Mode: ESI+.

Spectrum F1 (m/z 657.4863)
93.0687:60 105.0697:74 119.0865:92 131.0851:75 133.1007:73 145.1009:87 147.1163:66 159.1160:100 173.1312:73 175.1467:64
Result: Composition C44H65O4+; not identified further. Likely class: Fatty Acyls. Estimated probability 0.95. tR 488 s.
Assigned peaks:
93.0687 C7H9+
105.0697 C8H9+
131.0851 C10H11+
133.1007 C10H13+
145.1009 C11H13+
147.1163 C11H15+
159.1160 C12H15+
173.1312 C13H17+
175.1467 C13H19+

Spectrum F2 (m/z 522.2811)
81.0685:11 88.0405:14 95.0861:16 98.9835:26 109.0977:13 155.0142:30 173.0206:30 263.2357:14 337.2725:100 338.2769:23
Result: Composition C24H45NO9P+; not identified further. Likely class: Glycerophospholipids. Estimated probability 1.00. tR 378 s.
Assigned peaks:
81.0685 C6H9+
95.0861 C7H11+
98.9835 H4O4P+
173.0206 C3H10O6P+
263.2357 C18H31O+
337.2725 C21H37O3+

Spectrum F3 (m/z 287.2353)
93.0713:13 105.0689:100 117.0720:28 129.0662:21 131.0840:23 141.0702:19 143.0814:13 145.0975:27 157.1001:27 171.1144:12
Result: Composition C20H31O+; not identified further. Estimated probability 0.99. tR 494 s.
Assigned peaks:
105.0689 C8H9+
131.0840 C10H11+
141.0702 C11H9+
157.1001 C12H13+

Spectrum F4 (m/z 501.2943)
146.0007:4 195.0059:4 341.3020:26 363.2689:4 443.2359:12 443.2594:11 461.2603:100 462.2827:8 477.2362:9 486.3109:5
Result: Composition C24H47NaO7P+; not identified further. This ion alone may not settle the call. Estimated probability 0.96. tR 434 s.
Assigned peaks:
341.3020 C21H41O3+
461.2603 C21H43NaO7P+

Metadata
Species: Mus musculus
Acquired on: maXis
Run details: extract: methanol-water (7:3); background: antibiotic treated (ampicillin, vancomycin, neomycin, metronidazole); method: C18 reverse phase, ESI positive, maXis Impact HD; health: healthy; material: jejunum; treatment: gavage of Tyrosocholic acid
Data set: Antibiotic Mice All Tissue
